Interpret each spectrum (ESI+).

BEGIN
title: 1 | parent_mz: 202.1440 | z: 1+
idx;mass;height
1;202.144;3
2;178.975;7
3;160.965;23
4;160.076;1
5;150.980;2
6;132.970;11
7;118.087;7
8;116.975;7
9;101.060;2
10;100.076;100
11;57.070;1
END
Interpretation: Likely formula C10H19NO3 ([M+H]+, ion C10H20NO3+). Collision energy 15.
Annotated peaks: 202.144: C10H20NO3+ precursor; 118.087: C5H12NO2+; 100.076: C5H10NO+

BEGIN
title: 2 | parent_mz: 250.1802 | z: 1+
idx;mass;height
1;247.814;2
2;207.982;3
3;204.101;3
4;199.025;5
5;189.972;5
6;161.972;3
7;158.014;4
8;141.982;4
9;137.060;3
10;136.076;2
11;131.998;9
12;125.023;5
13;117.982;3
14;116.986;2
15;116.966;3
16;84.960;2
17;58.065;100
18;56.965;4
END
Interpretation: Likely formula C15H23NO2 ([M+H]+, ion C15H24NO2+). Collision energy 40.
Annotated peaks: 58.065: C3H8N+
Candidates for C15H23NO2 [M+H]+, with the chance of each: N,O-Desmethyltramadol, CN(C)CC1CCCCC1(O)c1cccc(O)c1, p=43%; COc1cccc(C2(O)CCCC2CN(C)C)c1, p=3%; something else, p=54%

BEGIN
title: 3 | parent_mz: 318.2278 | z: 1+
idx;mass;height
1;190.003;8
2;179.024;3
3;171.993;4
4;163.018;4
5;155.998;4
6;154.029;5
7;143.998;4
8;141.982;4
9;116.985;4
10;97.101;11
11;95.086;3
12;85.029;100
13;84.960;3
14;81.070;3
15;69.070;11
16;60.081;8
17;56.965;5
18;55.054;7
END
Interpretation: Lipid: CAR 9:0;O (C16H31NO5, [M+H]+). Collision energy 50.
Annotated peaks: 97.101: C7H13+; 85.029: C4H5O2+; 69.070: C5H9+; 60.081: C3H10N+; 55.054: C4H7+

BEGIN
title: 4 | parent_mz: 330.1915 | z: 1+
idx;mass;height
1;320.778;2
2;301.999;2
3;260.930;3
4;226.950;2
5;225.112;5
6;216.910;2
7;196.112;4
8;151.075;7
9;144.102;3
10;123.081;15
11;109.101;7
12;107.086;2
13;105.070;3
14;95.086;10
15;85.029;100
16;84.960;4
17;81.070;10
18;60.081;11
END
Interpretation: CAR 9:2;O2, C16H27NO6, [M+H]+; acylcarnitine by its class-specific fragments. The places of the oxygens and of any double bond are not determined. Collision energy 40.
Annotated peaks: 225.112: C12H17O4+; 196.112: C14H14N+; 151.075: C9H11O2+; 123.081: C8H11O+; 109.101: C8H13+; 95.086: C7H11+; 85.029: C4H5O2+; 81.070: C6H9+; 60.081: C3H10N+

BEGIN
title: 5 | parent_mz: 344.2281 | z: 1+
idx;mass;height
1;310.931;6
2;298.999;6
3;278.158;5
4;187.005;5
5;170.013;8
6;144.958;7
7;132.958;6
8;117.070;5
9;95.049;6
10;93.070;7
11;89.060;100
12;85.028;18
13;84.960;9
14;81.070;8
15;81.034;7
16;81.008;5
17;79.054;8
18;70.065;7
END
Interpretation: Best structure, with high confidence: heptaethylene glycol, OCCOCCOCCOCCOCCOCCOCCO (C14H30O8, [M+NH4]+). Collision energy 50.
Annotated peaks: 117.070: C9H9+; 95.049: C6H7O+; 93.070: C7H9+; 89.060: C4H9O2+ from *CCOCCO; 85.028: C4H5O2+; 81.070: C6H9+; 81.034: C5H5O+; 79.054: C6H7+
Candidates for C14H30O8 [M+NH4]+, with the chance of each: heptaethylene glycol, OCCOCCOCCOCCOCCOCCOCCO, p=100%; something else, p=0%

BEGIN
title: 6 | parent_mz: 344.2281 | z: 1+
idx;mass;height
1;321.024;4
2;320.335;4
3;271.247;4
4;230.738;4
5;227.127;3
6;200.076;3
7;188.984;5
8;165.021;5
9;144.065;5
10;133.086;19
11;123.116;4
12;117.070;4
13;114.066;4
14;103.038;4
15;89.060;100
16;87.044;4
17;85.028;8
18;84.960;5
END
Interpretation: Best structure, with high confidence: heptaethylene glycol, OCCOCCOCCOCCOCCOCCOCCO (C14H30O8, [M+NH4]+). Likely class: Organooxygen compounds. Collision energy 40.
Annotated peaks: 133.086: C6H13O3+ from *CCOCCOCCO; 89.060: C4H9O2+ from *CCOCCO; 87.044: C4H7O2+; 85.028: C4H5O2+
Candidates for C14H30O8 [M+NH4]+, with the chance of each: heptaethylene glycol, OCCOCCOCCOCCOCCOCCOCCO, p=91%; something else, p=9%

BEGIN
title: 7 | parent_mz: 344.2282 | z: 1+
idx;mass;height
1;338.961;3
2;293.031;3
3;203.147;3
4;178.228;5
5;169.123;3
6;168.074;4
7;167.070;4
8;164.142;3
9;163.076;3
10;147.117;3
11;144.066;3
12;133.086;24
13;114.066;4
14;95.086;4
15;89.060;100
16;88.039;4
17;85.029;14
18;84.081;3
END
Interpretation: Best structure, with high confidence: heptaethylene glycol, OCCOCCOCCOCCOCCOCCOCCO (C14H30O8, [M+NH4]+). Likely class: Organooxygen compounds. Collision energy 40.
Annotated peaks: 167.070: C9H11O3+; 133.086: C6H13O3+ from *CCOCCOCCO; 89.060: C4H9O2+ from *CCOCCO; 85.029: C4H5O2+
Candidates for C14H30O8 [M+NH4]+, with the chance of each: heptaethylene glycol, OCCOCCOCCOCCOCCOCCOCCO, p=93%; something else, p=7%

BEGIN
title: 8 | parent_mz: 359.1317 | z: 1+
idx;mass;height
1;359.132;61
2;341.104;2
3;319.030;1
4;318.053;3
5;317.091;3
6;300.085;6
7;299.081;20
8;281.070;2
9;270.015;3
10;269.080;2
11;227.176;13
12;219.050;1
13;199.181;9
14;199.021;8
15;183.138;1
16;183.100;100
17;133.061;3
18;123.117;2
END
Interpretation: Likely formula C14H24O9 ([M+Na]+, ion C14H24NaO9+). Collision energy 15.
Annotated peaks: 359.132: C14H24NaO9+ precursor; 199.021: C6H8NaO6+; 183.100: C8H16NaO3+

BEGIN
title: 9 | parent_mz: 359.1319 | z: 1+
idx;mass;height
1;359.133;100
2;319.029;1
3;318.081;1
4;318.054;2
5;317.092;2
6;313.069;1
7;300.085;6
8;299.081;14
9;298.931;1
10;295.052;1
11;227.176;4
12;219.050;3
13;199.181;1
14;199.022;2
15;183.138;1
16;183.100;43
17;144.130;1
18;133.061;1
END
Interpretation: Likely formula C14H24O9 ([M+Na]+, ion C14H24NaO9+). Collision energy 10.
Annotated peaks: 359.133: C14H24NaO9+ precursor; 219.050: C8H11O7+; 183.100: C8H16NaO3+

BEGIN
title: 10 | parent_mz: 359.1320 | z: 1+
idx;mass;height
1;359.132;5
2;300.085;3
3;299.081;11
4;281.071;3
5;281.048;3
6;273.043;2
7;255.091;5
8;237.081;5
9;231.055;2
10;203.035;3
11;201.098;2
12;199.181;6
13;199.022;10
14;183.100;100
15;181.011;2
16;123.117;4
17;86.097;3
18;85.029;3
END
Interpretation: Likely formula C14H24O9 ([M+Na]+, ion C14H24NaO9+). Collision energy 25.
Annotated peaks: 359.132: C14H24NaO9+ precursor; 199.022: C6H8NaO6+; 183.100: C8H16NaO3+

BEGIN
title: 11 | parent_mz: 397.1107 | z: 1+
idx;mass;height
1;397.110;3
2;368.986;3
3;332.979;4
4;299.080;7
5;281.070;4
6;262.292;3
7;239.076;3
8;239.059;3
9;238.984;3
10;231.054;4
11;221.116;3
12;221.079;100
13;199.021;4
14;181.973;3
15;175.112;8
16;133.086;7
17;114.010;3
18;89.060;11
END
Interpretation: Likely formula C16H22O10 ([M+Na]+, ion C16H22NaO10+). Collision energy 25.
Annotated peaks: 397.110: C16H22NaO10+ precursor; 221.079: C10H14NaO4+; 175.112: C12H15O+; 133.086: C6H13O3+; 89.060: C4H9O2+

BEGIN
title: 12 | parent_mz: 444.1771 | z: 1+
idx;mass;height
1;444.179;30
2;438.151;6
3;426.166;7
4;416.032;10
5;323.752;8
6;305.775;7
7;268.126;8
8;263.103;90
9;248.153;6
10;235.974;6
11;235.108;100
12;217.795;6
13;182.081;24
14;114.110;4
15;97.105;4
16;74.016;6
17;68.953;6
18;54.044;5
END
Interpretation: Likely formula C22H25N3O7 ([M+H]+, ion C22H26N3O7+). Collision energy 15.
Annotated peaks: 444.179: C22H26N3O7+ precursor; 426.166: C22H24N3O6+; 263.103: C13H15N2O4+; 235.108: C12H15N2O3+; 182.081: C9H12NO3+
Candidates for C22H25N3O7 [M+H]+, with the chance of each: Asp-Phe-Tyr, NC(CC(=O)O)C(=O)NC(Cc1ccccc1)C(=O)NC(Cc1ccc(O)cc1)C(=O)O, p=13%; Phe-Asp-Tyr, NC(Cc1ccccc1)C(=O)NC(CC(=O)O)C(=O)NC(Cc1ccc(O)cc1)C(=O)O, p=8%; something else, p=79%

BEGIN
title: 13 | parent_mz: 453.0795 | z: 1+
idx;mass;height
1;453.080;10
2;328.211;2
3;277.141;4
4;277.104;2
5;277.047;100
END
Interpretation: Likely formula C21H18O10 ([M+Na]+, ion C21H18NaO10+). Collision energy 25.
Annotated peaks: 453.080: C21H18NaO10+ precursor; 277.047: C15H10NaO4+
Candidates for C21H18O10 [M+Na]+, with the chance of each: O=C(O)C1OC(Oc2cc(O)c3c(=O)cc(-c4ccccc4)oc3c2)C(O)C(O)C1O, p=7%; daidzein-7-o-glucuronide, O=C(O)C1OC(Oc2ccc3c(=O)c(-c4ccc(O)cc4)coc3c2)C(O)C(O)C1O, p=4%; something else, p=89%

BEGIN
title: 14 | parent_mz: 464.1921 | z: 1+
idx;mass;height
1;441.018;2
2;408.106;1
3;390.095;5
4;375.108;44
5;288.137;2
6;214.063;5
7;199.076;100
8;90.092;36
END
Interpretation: The ion is best explained as C23H30NO9+. Collision energy 20.
Annotated peaks: 375.108: C19H19O8+; 199.076: C13H11O2+

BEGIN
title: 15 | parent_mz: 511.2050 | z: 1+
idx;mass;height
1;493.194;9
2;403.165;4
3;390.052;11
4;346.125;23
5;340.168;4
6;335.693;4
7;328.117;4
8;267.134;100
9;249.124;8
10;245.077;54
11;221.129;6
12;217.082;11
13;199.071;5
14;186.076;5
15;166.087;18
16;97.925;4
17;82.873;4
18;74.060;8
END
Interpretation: Likely formula C22H30N4O10 ([M+H]+, ion C22H31N4O10+). Likely class: Polypeptides. Collision energy 25.
Annotated peaks: 493.194: C22H29N4O9+; 346.125: C13H20N3O8+; 267.134: C13H19N2O4+; 249.124: C13H17N2O3+; 245.077: C9H13N2O6+; 221.129: C12H17N2O2+; 217.082: C8H13N2O5+; 199.071: C8H11N2O4+; 186.076: C8H12NO4+; 166.087: C9H12NO2+; 74.060: C3H8NO+
Candidates for C22H30N4O10 [M+H]+, with the chance of each: CC(O)C(NC(=O)C(CCC(=O)O)NC(=O)C(N)CC(=O)O)C(=O)NC(Cc1ccccc1)C(=O)O (in silico), p=12%; CC(O)C(NC(=O)C(CC(=O)O)NC(=O)C(N)CCC(=O)O)C(=O)NC(Cc1ccccc1)C(=O)O (in silico), p=8%; something else, p=80%

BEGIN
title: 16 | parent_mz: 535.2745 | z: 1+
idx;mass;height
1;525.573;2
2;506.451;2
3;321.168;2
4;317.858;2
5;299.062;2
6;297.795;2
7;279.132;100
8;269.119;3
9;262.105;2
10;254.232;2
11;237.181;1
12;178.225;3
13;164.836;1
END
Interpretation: Ion formula C24H40N4NaO8+; adduct and structure open. Collision energy 25.
Annotated peaks: 279.132: C12H20N2NaO4+

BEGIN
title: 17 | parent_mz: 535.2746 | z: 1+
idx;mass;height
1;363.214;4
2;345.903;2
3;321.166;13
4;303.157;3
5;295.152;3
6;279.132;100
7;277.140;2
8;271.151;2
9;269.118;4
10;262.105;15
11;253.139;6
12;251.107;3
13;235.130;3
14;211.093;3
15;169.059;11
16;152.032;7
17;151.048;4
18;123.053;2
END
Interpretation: Ion formula C24H40N4NaO8+; adduct and structure open. Likely class: Carboxylic acids and derivatives. Collision energy 40.
Annotated peaks: 321.166: C13H25N2O7+; 279.132: C12H20N2NaO4+; 262.105: C12H17NNaO4+; 253.139: C9H21N2O6+; 169.059: C5H10N2NaO3+; 152.032: C5H7NNaO3+; 151.048: C5H8N2NaO2+

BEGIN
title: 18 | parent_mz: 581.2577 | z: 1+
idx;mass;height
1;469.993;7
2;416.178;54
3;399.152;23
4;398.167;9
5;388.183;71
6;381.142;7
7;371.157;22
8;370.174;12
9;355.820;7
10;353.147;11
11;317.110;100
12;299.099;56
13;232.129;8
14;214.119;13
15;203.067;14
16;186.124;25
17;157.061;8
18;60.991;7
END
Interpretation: Likely formula C25H36N6O10 ([M+H]+, ion C25H37N6O10+). Likely class: Carboxylic acids and derivatives. Collision energy 25.
Annotated peaks: 416.178: C16H26N5O8+; 399.152: C16H23N4O8+; 398.167: C16H24N5O7+; 388.183: C15H26N5O7+; 381.142: C16H21N4O7+; 371.157: C15H23N4O7+; 370.174: C15H24N5O6+; 317.110: C11H17N4O7+; 299.099: C11H15N4O6+; 232.129: C9H18N3O4+; 214.119: C9H16N3O3+; 203.067: C7H11N2O5+; 186.124: C8H16N3O2+; 157.061: C6H9N2O3+

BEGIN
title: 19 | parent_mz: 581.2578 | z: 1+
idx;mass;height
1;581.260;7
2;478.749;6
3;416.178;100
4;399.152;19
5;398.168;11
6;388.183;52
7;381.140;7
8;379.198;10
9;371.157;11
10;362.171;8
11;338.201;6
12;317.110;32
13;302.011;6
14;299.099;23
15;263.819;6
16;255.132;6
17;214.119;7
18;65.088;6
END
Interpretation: Likely formula C25H36N6O10 ([M+H]+, ion C25H37N6O10+). Likely class: Carboxylic acids and derivatives. Collision energy 20.
Annotated peaks: 581.260: C25H37N6O10+ precursor; 416.178: C16H26N5O8+; 399.152: C16H23N4O8+; 398.168: C16H24N5O7+; 388.183: C15H26N5O7+; 381.140: C16H21N4O7+; 379.198: C18H27N4O5+; 371.157: C15H23N4O7+; 362.171: C18H24N3O5+; 317.110: C11H17N4O7+; 299.099: C11H15N4O6+; 214.119: C9H16N3O3+

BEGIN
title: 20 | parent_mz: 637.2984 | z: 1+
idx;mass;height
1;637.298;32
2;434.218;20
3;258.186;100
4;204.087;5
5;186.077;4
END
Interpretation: Likely formula C31H44N2O12 ([M+H]+, ion C31H45N2O12+). Likely class: Morphinans. Collision energy 25.
Annotated peaks: 637.298: C31H45N2O12+ precursor; 434.218: C23H32NO7+; 258.186: C17H24NO+; 204.087: C8H14NO5+; 186.077: C8H12NO4+

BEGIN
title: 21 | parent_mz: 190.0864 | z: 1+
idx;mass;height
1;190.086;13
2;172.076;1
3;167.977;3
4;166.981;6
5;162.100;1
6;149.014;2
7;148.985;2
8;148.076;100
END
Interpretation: Ion formula C11H12NO2+; adduct and structure open. May be an in-source fragment. Collision energy 15.
Annotated peaks: 190.086: C11H12NO2+ precursor; 148.076: C9H10NO+

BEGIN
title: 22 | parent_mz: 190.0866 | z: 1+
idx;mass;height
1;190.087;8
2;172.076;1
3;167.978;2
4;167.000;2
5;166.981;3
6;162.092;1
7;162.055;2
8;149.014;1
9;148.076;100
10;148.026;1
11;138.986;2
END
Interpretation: Ion formula C11H12NO2+; adduct and structure open. May be an in-source fragment. Collision energy 20.
Annotated peaks: 190.087: C11H12NO2+ precursor; 148.076: C9H10NO+

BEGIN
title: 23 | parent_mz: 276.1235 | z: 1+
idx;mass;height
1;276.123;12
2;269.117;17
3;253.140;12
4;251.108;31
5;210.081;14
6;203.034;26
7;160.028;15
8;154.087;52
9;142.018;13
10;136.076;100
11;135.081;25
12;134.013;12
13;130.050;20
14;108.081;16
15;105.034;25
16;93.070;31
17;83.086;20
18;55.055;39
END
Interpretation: Ion formula C15H18NO4+; adduct and structure open. Likely class: Benzene and substituted derivatives. May be an in-source fragment. Collision energy 40.
Annotated peaks: 276.123: C15H18NO4+ precursor; 203.034: C11H7O4+; 154.087: C8H12NO2+; 136.076: C8H10NO+; 135.081: C9H11O+; 130.050: C5H8NO3+; 108.081: C7H10N+; 105.034: C7H5O+; 93.070: C7H9+; 83.086: C6H11+; 55.055: C4H7+

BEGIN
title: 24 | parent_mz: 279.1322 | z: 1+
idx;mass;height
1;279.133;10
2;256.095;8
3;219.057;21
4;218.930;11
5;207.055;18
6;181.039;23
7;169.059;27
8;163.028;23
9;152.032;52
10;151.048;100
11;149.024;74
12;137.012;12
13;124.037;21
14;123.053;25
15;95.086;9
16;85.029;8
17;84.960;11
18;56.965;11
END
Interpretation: Likely formula C12H20N2O4 ([M+Na]+, ion C12H20N2NaO4+). Likely class: Carboxylic acids and derivatives. Collision energy 40.
Annotated peaks: 279.133: C12H20N2NaO4+ precursor; 169.059: C5H10N2NaO3+; 152.032: C5H7NNaO3+; 151.048: C5H8N2NaO2+; 149.024: C8H5O3+; 124.037: C4H7NNaO2+; 123.053: C4H8N2NaO+; 95.086: C7H11+; 85.029: C4H5O2+

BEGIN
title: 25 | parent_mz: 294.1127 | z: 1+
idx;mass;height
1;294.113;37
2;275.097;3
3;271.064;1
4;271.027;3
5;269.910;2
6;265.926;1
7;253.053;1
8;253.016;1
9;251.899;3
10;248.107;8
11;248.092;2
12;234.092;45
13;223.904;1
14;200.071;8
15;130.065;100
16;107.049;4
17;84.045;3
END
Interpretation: Ion formula C18H16NO3+; adduct and structure open. Collision energy 20.
Annotated peaks: 294.113: C18H16NO3+ precursor; 248.107: C17H14NO+; 234.092: C16H12NO+; 200.071: C12H10NO2+; 130.065: C9H8N+

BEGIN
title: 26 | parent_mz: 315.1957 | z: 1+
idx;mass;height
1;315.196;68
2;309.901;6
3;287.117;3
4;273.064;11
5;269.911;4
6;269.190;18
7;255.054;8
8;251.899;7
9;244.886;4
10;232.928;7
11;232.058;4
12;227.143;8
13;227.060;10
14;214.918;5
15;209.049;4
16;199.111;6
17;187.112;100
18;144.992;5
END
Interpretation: Ion formula C20H27O3+; adduct and structure open. Likely class: Prenol lipids. May be an in-source fragment. Collision energy 25.
Annotated peaks: 315.196: C20H27O3+ precursor; 269.190: C19H25O+; 227.143: C16H19O+; 199.111: C14H15O+; 187.112: C13H15O+

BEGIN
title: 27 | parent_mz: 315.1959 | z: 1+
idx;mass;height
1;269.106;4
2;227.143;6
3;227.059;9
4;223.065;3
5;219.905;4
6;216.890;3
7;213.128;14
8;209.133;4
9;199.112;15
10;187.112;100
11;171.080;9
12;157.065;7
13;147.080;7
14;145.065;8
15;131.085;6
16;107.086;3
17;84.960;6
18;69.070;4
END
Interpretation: C20H26O3, [M+H]+: 1,4a-dimethyl-9-oxo-7-propan-2-yl-3,4,10,10a-tetrahydro-2H-phenanthrene-1-carboxylic acid or an isomer (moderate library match). CC(C)c1ccc2c(c1)C(=O)CC1C(C)(C(=O)O)CCCC21C. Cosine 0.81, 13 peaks. Collision energy 40.
Annotated peaks: 227.143: C16H19O+; 213.128: C15H17O+; 209.133: C16H17+; 199.112: C14H15O+; 187.112: C13H15O+; 171.080: C12H11O+; 157.065: C11H9O+; 147.080: C10H11O+; 145.065: C10H9O+; 131.085: C10H11+; 107.086: C8H11+; 69.070: C5H9+

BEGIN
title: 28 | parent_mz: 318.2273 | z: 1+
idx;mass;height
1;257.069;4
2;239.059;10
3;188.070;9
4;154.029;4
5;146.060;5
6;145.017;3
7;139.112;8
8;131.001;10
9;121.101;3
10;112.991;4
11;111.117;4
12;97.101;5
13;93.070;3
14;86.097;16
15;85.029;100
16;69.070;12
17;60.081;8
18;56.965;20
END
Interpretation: [M+H]+ of CAR 9:0;O, C16H31NO5 (rule-based lipid annotation). Only the carbons, unsaturation and extra oxygens of the chain are known. Collision energy 40.
Annotated peaks: 146.060: C9H8NO+; 139.112: C9H15O+; 97.101: C7H13+; 86.097: C5H12N+; 85.029: C4H5O2+; 69.070: C5H9+; 60.081: C3H10N+

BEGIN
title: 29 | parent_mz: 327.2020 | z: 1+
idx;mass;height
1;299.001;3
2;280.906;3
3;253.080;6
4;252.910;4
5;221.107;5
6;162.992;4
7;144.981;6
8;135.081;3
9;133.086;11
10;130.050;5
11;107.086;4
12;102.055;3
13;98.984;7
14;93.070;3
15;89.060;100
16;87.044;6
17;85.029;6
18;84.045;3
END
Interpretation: Best structure, with high confidence: heptaethylene glycol, OCCOCCOCCOCCOCCOCCOCCO (C14H30O8, [M+H]+). Likely class: Organooxygen compounds. Collision energy 40.
Annotated peaks: 133.086: C6H13O3+ from *CCOCCOCCO; 89.060: C4H9O2+ from *CCOCCO; 87.044: C4H7O2+; 85.029: C4H5O2+
Candidates for C14H30O8 [M+H]+, with the chance of each: heptaethylene glycol, OCCOCCOCCOCCOCCOCCOCCO, p=94%; something else, p=6%

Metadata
Organism listed for the study: Homo sapiens
Dataset: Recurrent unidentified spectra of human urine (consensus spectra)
